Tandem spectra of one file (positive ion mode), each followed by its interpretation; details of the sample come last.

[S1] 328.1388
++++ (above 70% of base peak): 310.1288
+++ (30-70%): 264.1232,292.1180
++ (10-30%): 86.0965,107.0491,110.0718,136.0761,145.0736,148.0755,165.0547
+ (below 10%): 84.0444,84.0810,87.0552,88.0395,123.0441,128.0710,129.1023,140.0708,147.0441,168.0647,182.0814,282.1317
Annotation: Likely formula C15H21NO7 ([M+H]+, ion C15H22NO7+). tR 184 s. Energy setting: 32.

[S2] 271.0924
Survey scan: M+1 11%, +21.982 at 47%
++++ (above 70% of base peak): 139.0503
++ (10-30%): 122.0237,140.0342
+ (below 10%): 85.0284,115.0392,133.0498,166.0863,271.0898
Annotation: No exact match. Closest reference: 5-Methyluridine, Cc1cn(C2OC(CO)C(O)C2O)c(=O)[nH]c1=O ([M+H]+ 259.0925), shifted by +12.0000 (+C). Formula C11H14N2O6, [M+H]+. The formula is firmer than the structure. tR 186 s. Energy setting: 32.

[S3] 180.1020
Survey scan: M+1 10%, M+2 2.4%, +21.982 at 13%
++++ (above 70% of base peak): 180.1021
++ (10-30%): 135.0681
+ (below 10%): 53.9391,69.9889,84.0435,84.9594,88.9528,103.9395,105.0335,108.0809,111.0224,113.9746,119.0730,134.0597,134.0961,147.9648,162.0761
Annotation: Ion formula C10H14NO2+; adduct and structure open. tR 186 s. Energy setting: 32.

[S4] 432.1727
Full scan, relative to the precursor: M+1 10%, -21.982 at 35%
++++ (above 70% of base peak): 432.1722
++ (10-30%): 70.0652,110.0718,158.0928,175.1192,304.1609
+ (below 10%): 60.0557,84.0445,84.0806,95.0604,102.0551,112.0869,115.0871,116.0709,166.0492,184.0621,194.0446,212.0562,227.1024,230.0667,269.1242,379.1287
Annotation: Likely formula C16H25N5O9 ([M+H]+, ion C16H26N5O9+). Class: Carboxylic acids and derivatives. tR 187 s. Energy setting: 32.

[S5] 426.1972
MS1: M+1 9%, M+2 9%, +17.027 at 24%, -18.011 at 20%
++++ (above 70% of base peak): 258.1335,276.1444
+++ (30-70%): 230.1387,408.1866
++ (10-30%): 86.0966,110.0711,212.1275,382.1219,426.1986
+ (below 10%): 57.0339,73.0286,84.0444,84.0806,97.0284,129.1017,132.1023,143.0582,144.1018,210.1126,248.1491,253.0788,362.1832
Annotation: Likely formula C17H31NO11 ([M+H]+, ion C17H32NO11+). tR 187 s. Energy setting: 32.

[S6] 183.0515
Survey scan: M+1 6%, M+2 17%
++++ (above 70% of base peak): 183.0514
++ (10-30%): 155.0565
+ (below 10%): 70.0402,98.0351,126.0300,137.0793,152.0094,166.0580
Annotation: Likely formula C6H6N4O3 ([M+H]+, ion C6H7N4O3+). Class: Imidazopyrimidines. tR 187 s. Energy setting: 32.
Structure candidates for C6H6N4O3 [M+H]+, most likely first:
1-methyluric acid, Cn1c(=O)[nH]c2[nH]c(=O)[nH]c2c1=O 37%
3-methyl-4,9-dihydropurine-2,6,8-trione, CN1C(=O)NC(=O)C2=NC(=O)NC21 28%
CN1C(=O)NC(=N)C(=NC=O)C1=O 17%
2-methoxy-7,9-dihydro-1H-purine-6,8-dione, COc1nc2[nH]c(=O)[nH]c2c(=O)[nH]1 8%
not listed 10%

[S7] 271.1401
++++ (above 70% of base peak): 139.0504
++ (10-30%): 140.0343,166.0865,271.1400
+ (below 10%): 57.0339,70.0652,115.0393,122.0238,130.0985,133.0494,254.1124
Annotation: Ion formula C11H19N4O4+; adduct and structure open. Class: Carboxylic acids and derivatives. tR 188 s. Energy setting: 32.

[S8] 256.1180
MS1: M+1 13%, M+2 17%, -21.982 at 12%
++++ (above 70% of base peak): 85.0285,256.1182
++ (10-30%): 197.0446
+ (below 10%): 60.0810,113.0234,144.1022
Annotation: Peaks explained: 197.0446 C9H9O5+, 144.1022 C7H14NO2+, 85.0285 C4H5O2+, 60.0810 C3H10N+. Ion formula C12H18NO5+; adduct and structure open. tR 188 s. Energy setting: 32.

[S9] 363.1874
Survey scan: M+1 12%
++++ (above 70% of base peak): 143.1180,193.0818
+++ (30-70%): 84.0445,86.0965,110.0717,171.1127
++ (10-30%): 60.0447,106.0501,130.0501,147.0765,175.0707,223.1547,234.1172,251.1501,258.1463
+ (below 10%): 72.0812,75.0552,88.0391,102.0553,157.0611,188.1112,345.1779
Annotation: Likely formula C14H26N4O7 ([M+H]+, ion C14H27N4O7+). Class: Polypeptides. tR 189 s. Energy setting: 32.
Structure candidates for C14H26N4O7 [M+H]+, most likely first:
CCC(C)C(NC(=O)CN)C(=O)NC(CO)C(=O)NC(CO)C(=O)O (in silico) 7%
CC(C)CC(NC(=O)CN)C(=O)NC(CO)C(=O)NC(CO)C(=O)O (in silico) 4%
not listed 89%

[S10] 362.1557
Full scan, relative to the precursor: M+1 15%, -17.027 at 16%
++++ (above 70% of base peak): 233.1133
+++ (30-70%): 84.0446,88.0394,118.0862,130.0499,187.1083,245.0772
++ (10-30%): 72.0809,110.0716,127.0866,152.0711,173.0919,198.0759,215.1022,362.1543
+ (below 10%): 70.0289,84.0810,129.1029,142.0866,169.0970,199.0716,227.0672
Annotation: Fragment formulas: 245.0772 C9H13N2O6+, 233.1133 C9H17N2O5+, 187.1083 C8H15N2O3+, 130.0499 C5H8NO3+, 118.0862 C5H12NO2+, 88.0394 C3H6NO2+. Likely formula C14H23N3O8 ([M+H]+, ion C14H24N3O8+). Class: Carboxylic acids and derivatives. tR 189 s. Energy setting: 32.
Structure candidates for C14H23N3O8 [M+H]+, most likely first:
CC(C)C(NC(=O)C(CC(=O)O)NC(=O)CCC(N)C(=O)O)C(=O)O (in silico) 11%
not listed 89%

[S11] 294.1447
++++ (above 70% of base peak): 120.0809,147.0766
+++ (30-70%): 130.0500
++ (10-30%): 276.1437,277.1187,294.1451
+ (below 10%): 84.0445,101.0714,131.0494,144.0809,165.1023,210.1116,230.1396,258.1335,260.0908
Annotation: [M+H]+ of C14H19N3O4. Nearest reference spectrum Phe-Gln, NC(=O)CCC(NC(=O)C(N)Cc1ccccc1)C(=O)O; the fit is partial, so an isomer is as likely. Belongs to Organic acids and derivatives > Carboxylic acids and derivatives. tR 191 s. Energy setting: 32.

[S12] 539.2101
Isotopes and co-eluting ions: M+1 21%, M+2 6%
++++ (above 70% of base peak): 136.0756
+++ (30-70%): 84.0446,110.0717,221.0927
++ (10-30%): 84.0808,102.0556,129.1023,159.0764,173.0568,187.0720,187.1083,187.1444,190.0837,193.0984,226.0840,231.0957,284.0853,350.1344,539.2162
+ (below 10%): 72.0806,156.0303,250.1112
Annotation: Likely formula C22H30N6O10 ([M+H]+, ion C22H31N6O10+). Class: Polypeptides. tR 191 s. Energy setting: 32.
Structure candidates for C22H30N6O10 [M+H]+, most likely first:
NC(=O)CC(NC(=O)C(CCC(=O)O)NC(=O)CNC(=O)C(N)Cc1ccc(O)cc1)C(=O)NCC(=O)O (in silico) 19%
not listed 81%

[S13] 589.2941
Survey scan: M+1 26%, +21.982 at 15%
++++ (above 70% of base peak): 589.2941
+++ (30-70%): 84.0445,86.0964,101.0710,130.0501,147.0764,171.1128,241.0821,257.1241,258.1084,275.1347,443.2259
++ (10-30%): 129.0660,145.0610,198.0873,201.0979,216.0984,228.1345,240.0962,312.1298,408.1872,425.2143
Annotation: Likely formula C23H40N8O10 ([M+H]+, ion C23H41N8O10+). Class: Polypeptides. tR 192 s. Energy setting: 32.

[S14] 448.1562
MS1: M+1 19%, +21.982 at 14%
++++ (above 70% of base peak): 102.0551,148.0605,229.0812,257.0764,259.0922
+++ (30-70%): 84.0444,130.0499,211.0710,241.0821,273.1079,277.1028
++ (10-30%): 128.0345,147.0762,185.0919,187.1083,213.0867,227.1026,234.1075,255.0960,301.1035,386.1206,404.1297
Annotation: Likely formula C17H25N3O11 ([M+H]+, ion C17H26N3O11+). tR 193 s. Energy setting: 32.

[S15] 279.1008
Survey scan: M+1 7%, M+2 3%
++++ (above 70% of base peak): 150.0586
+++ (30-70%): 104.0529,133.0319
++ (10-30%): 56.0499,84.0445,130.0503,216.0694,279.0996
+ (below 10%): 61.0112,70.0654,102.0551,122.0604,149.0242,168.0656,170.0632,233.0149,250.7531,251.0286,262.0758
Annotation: Neutral formula C10H18N2O5S ([M+H]+); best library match gamma-Glutamylmethionine, SMILES CSCCC(N=C(O)CCC(N)C(=O)O)C(=O)O. Class: Organic acids and derivatives / Carboxylic acids and derivatives. tR 196 s. Energy setting: 32.

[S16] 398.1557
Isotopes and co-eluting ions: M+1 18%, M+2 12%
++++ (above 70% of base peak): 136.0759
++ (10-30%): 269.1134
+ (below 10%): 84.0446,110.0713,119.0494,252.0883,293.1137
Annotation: Likely formula C17H23N3O8 ([M+H]+, ion C17H24N3O8+). Class: Carboxylic acids and derivatives. tR 196 s. Energy setting: 32.
Structure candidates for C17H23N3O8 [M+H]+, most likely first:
NC(CCC(=O)NC(Cc1ccc(O)cc1)C(=O)NC(CO)C(=O)O)C(=O)O (in silico) 20%
not listed 80%

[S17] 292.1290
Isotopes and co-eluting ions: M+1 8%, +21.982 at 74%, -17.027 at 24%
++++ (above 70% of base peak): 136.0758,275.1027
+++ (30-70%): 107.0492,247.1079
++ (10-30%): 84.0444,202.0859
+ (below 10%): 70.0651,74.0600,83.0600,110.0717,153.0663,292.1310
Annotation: Fragments: 275.1027 C14H15N2O4+, 247.1079 C13H15N2O3+, 202.0859 C12H12NO2+, 136.0758 C8H10NO+, 107.0492 C7H7O+, 84.0444 C4H6NO+. Ion formula C14H18N3O4+; adduct and structure open. Class: Carboxylic acids and derivatives. tR 197 s. Energy setting: 32.
Structure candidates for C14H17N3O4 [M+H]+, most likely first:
NC(=O)CCC1NC(=O)C(Cc2ccc(O)cc2)NC1=O (in silico) 12%
not listed 88%

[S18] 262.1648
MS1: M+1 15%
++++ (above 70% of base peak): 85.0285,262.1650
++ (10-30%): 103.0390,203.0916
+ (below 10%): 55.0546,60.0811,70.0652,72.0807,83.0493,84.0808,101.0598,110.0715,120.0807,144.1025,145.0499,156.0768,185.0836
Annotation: Peaks explained: 203.0916 C9H15O5+, 103.0390 C4H7O3+, 85.0285 C4H5O2+. Level 3: CAR 5:0;O | C12H23NO5 | [M+H]+. tR 197 s. Energy setting: 32.

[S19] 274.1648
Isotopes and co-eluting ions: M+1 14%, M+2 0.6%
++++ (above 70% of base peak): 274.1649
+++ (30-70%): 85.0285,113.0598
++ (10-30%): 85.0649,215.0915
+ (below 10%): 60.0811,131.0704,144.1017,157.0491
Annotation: Fragments: 113.0598 C6H9O2+, 85.0649 C5H9O+, 85.0285 C4H5O2+. CAR 6:1;O, C13H23NO5, [M+H]+; acylcarnitine by its class-specific fragments. tR 198 s. Energy setting: 32.

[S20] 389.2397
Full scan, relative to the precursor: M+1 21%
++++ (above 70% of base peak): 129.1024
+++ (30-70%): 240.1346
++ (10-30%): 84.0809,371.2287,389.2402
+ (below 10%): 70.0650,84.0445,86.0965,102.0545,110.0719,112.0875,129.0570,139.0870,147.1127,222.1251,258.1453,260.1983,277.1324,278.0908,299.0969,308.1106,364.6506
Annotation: Likely formula C17H32N4O6 ([M+H]+, ion C17H33N4O6+). Class: Polypeptides. tR 199 s. Energy setting: 32.
Structure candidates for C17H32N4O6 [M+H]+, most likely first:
Glu-Lys-Leu, CC(C)CC(NC(=O)C(CCCCN)NC(=O)C(N)CCC(=O)O)C(=O)O 8%
Glu-Lys-Ile, CCC(C)C(NC(=O)C(CCCCN)NC(=O)C(N)CCC(=O)O)C(=O)O 5%
not listed 87%

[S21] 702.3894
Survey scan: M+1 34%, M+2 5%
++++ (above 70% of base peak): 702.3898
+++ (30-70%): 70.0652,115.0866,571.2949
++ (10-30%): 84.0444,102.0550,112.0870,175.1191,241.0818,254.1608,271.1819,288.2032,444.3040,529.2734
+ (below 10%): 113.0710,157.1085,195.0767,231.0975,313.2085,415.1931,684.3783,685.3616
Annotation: Likely formula C28H51N11O10 ([M+H]+, ion C28H52N11O10+). Class: Polypeptides. tR 199 s. Energy setting: 32.
Structure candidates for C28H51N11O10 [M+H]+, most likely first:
CCC(C)C(NC(=O)C(CCCNC(=N)N)NC(=O)C(CCCNC(=N)N)NC(=O)C(CCC(=O)O)NC(=O)C(N)CCC(=O)O)C(=O)O (in silico) 7%
CC(C)CC(NC(=O)C(CCCNC(=N)N)NC(=O)C(CCCNC(=N)N)NC(=O)C(CCC(=O)O)NC(=O)C(N)CCC(=O)O)C(=O)O (in silico) 5%
not listed 88%

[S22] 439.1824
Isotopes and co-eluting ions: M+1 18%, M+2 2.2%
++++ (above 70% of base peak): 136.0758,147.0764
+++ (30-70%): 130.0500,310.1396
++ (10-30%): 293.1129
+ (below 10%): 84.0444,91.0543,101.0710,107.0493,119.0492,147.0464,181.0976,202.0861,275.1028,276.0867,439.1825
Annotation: Likely formula C19H26N4O8 ([M+H]+, ion C19H27N4O8+). Class: Carboxylic acids and derivatives. tR 200 s. Energy setting: 32.
Structure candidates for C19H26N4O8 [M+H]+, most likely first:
NC(=O)CCC(NC(=O)C(Cc1ccc(O)cc1)NC(=O)CCC(N)C(=O)O)C(=O)O (in silico) 22%
not listed 78%

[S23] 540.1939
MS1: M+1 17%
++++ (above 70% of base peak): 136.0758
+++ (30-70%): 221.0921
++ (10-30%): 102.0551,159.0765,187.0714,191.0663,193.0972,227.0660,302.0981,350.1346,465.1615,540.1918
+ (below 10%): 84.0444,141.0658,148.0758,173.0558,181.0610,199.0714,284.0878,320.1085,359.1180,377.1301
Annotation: Likely formula C22H29N5O11 ([M+H]+, ion C22H30N5O11+). Class: Polypeptides. tR 200 s. Energy setting: 32.

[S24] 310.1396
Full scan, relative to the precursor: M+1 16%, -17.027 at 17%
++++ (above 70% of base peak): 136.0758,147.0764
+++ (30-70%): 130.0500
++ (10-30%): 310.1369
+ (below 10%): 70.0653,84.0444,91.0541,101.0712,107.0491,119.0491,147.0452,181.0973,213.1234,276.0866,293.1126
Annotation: Ion formula C14H20N3O5+; adduct and structure open. Class: Carboxylic acids and derivatives. tR 201 s. Energy setting: 32.

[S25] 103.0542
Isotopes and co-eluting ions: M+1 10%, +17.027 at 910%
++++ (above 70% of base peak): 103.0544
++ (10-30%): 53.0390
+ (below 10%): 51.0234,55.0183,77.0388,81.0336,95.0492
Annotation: Ion formula C8H7+; adduct and structure open. tR 201 s. Energy setting: 32.

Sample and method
Organism: Homo sapiens
MS platform: Thermo Q Exactive HF-X Orbitrap
Study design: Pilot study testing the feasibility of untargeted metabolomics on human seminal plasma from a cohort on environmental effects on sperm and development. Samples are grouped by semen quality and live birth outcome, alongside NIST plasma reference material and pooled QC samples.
Clinical group: low semen quality
Birth outcome: Not-live birth
Material: seminal plasma
Run details: seminal quality: LSQ
Data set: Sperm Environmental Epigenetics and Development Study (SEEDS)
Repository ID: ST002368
